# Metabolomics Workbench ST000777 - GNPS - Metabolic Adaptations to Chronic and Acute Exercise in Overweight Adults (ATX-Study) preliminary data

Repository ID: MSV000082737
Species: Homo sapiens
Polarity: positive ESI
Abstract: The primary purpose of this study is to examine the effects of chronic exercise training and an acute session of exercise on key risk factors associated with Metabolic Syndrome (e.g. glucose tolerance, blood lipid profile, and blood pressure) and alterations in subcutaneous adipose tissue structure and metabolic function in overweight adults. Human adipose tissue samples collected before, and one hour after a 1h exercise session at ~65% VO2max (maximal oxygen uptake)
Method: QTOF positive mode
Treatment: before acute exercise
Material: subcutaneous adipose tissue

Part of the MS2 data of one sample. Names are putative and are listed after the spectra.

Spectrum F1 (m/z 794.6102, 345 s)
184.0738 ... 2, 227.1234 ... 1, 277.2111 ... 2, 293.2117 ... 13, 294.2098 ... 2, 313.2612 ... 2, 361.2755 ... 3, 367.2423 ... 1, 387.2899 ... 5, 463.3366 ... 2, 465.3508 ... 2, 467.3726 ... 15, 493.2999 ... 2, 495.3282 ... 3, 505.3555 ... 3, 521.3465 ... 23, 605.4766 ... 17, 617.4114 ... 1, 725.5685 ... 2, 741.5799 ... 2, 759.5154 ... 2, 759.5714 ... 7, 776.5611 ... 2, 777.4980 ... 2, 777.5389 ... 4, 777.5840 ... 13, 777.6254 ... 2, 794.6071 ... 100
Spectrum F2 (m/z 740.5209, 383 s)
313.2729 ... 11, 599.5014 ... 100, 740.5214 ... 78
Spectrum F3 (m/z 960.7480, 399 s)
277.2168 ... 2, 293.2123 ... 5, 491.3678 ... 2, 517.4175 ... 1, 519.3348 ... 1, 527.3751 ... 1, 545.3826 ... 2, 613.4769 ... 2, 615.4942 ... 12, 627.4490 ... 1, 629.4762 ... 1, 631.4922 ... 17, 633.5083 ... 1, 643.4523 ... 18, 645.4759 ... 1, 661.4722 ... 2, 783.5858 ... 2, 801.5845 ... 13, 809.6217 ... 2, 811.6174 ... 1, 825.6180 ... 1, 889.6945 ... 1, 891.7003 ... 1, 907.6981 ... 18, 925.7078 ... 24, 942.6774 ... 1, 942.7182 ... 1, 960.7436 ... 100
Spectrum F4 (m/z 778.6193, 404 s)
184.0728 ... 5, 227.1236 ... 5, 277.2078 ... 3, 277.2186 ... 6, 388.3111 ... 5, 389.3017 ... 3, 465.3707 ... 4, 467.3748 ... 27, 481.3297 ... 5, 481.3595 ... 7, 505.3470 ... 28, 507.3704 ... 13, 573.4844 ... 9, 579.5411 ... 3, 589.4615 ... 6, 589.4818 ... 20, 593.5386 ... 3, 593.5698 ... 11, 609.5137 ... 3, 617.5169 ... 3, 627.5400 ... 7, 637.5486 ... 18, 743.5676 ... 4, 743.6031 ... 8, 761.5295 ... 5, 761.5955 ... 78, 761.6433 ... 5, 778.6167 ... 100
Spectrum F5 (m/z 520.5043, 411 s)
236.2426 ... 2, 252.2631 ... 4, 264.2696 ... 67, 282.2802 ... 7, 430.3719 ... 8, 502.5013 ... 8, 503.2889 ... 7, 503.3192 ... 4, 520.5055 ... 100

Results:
F1 (794.6102): No annotation.
F2 (740.5209): The ion is C41H75NO8P+.
Peaks: 313.2729 = C19H37O3+; 599.5014 = C39H67O4+; 740.5214 = C41H75NO8P+ precursor
F3 (960.7480): Not annotated.
F4 (778.6193): Not annotated.
F5 (520.5043): The ion is C34H66NO2+.
Peaks: 264.2696 = C18H34N+; 282.2802 = C18H36NO+; 502.5013 = C34H64NO+ (loss of H2O); 520.5055 = C34H66NO2+ precursor
